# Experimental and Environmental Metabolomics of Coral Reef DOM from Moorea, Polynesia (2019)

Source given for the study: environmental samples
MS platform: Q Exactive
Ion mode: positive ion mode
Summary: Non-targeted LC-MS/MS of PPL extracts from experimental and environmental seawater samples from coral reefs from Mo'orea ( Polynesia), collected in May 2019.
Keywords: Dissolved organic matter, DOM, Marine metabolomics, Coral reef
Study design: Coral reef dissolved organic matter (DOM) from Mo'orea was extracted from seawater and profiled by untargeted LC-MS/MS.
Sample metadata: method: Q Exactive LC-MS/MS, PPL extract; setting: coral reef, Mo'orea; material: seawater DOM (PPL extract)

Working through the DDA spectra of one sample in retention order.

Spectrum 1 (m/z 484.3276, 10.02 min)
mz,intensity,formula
81.0701,46,C6H9+
85.0650,95,C5H9O+
93.0700,63,C7H9+
95.0492,53,C6H7O+
95.0856,69,C7H11+
99.0441,95,C5H7O2+
105.0700,46,C8H9+
107.0856,74,C8H11+
109.0649,77,C7H9O+
111.0805,66,C7H11O+
119.0856,47,C9H11+
121.1013,64,
123.0805,71,
125.0599,57,
125.0962,55,
127.0755,44,
133.1013,61,
135.0805,42,
149.0963,60,
151.1119,69,C10H15O+
153.0912,56,
159.1172,50,C12H15+
165.0913,59,
167.1069,95,
169.1227,41,C10H17O2+
175.1120,46,C12H15O+
183.1019,100,C10H15O3+
193.1224,43,C12H17O2+
209.1534,48,C13H21O2+
235.1692,48,C15H23O2+
249.1484,41,C15H21O3+
251.1645,45,C15H23O3+
253.1802,69,C15H25O3+
267.1593,81,C15H23O4+
399.2546,47,C25H35O4+ loss of CH11NO3
417.2660,77,
Identity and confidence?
Ion C26H46NO7+, likely [M+NH4]+ of C26H42O7; structure open.

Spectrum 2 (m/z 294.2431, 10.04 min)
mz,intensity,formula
79.0545,21,C6H7+
81.0701,38,C6H9+
83.0858,11,C6H11+
91.0543,16,C7H7+
93.0700,30,C7H9+
95.0856,44,C7H11+ loss of C11H21NO2
97.0649,10,C6H9O+ loss of C12H23NO
99.0805,100,C6H11O+ loss of C12H21NO
105.0700,19,C8H9+ loss of C10H23NO2
107.0856,20,C8H11+ loss of C10H21NO2
109.1013,13,C8H13+ loss of C10H19NO2
119.0856,27,C9H11+ loss of C9H21NO2
121.1012,25,
133.1012,25,
135.1169,28,C10H15+ loss of C8H17NO2
137.1326,13,C10H17+ loss of C8H15NO2
139.0754,8,
145.1013,28,
147.1170,14,C11H15+ loss of C7H17NO2
149.1326,10,C11H17+ loss of C7H15NO2
151.1119,73,C10H15O+ loss of C8H17NO
157.1014,8,C12H13+ loss of C6H19NO2
159.1171,8,C12H15+ loss of C6H17NO2
161.1327,74,C12H17+ loss of C6H15NO2
163.1119,37,C11H15O+ loss of C7H17NO
171.1169,12,
175.1483,16,C13H19+ loss of C5H13NO2
179.1432,69,C12H19O+ loss of C6H13NO
196.1697,59,C12H22NO+ loss of C6H10O
217.1954,9,C16H25+ loss of C2H7NO2
241.1954,24,C18H25+ loss of 2 H2O + NH3
249.1851,11,C16H25O2+ loss of C2H7N
259.2060,34,C18H27O+ loss of H2O + NH3
276.2326,9,C18H30NO+ loss of H2O
277.2163,41,C18H29O2+ loss of NH3
294.2442,14,C18H32NO2+ (precursor)
Best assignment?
Ion formula C18H32NO2+; adduct and structure open.

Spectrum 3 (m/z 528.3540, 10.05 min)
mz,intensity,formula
81.0701,19,C6H9+
85.0650,48,C5H9O+
93.0700,29,C7H9+
95.0493,22,C6H7O+
95.0857,30,C7H11+
97.0650,17,C6H9O+
99.0442,43,C5H7O2+
105.0701,17,C8H9+
107.0857,36,C8H11+
109.0649,38,C7H9O+
111.0806,50,C7H11O+
119.0857,20,C9H11+
121.1013,28,
123.0806,33,
125.0599,17,
125.0963,27,
127.0755,19,
133.1013,29,
135.0805,17,
139.0755,16,
141.0911,24,C8H13O2+
145.1013,17,
147.1170,19,C11H15+
149.0963,25,
151.1120,31,C10H15O+
153.0913,25,
159.1171,21,C12H15+
161.1327,18,C12H17+
165.0913,41,
167.1069,49,
169.1226,60,C10H17O2+
173.1326,18,C13H17+
175.1120,16,C12H15O+
183.1019,100,C10H15O3+
207.1383,19,C13H19O2+
251.1642,22,C15H23O3+
Annotation?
Ion C28H50NO8+, likely [M+NH4]+ of C28H46O8; structure open.

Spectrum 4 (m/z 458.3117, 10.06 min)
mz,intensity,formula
81.0701,15,C6H9+
85.0649,28,C5H9O+
93.0700,25,C7H9+
95.0492,18,C6H7O+
95.0856,23,C7H11+
97.0649,20,C6H9O+
99.0442,25,C5H7O2+
107.0856,26,C8H11+
109.0649,25,C7H9O+
109.1013,17,C8H13+
111.0806,22,C7H11O+
119.0856,16,C9H11+
121.1013,21,
123.0806,19,
125.0962,22,
133.1012,20,
139.0755,14,
145.1013,13,
149.0962,23,
151.1119,28,C10H15O+
153.0912,23,
163.1118,13,C11H15O+
165.0912,19,
167.1068,50,
175.1120,14,C12H15O+
183.1019,22,C10H15O3+
193.1225,13,C12H17O2+
195.1018,14,C11H15O3+
199.1329,100,C11H19O3+
205.1224,16,C13H17O2+
209.1537,15,C13H21O2+
211.1325,13,C12H19O3+
223.1330,29,C13H19O3+
233.1539,14,C15H21O2+
241.1436,63,C13H21O4+
251.1646,18,C15H23O3+
Best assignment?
Ion C24H44NO7+, likely [M+NH4]+ of C24H40O7; structure open.

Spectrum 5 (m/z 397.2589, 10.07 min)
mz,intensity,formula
81.0702,34,C6H9+
85.0649,55,C5H9O+
93.0700,46,C7H9+
95.0492,37,C6H7O+
95.0856,53,C7H11+
97.0649,45,C6H9O+
99.0441,34,C5H7O2+
105.0700,58,C8H9+
106.0733,21,
107.0856,52,C8H11+
109.0649,47,C7H9O+
109.1013,34,C8H13+
111.0805,100,C7H11O+
119.0856,30,C9H11+
121.0648,46,C8H9O+
121.1013,31,
123.0805,35,
125.0962,65,
131.0856,21,C10H11+
133.0650,48,C9H9O+
133.1013,38,
134.0682,28,
135.0805,23,
137.0961,22,C9H13O+
145.1013,25,
147.1169,32,C11H15+
149.0963,32,
151.1119,41,C10H15O+
159.1169,24,C12H15+
167.1067,24,
169.1224,23,C10H17O2+
173.1324,21,C13H17+
189.1273,23,C13H17O+
191.1431,23,C13H19O+
207.1380,52,C13H19O2+ loss of C9H18O4
209.1536,59,C13H21O2+ loss of C9H16O4
What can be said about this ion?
Ion formula C22H37O6+; adduct and structure open.
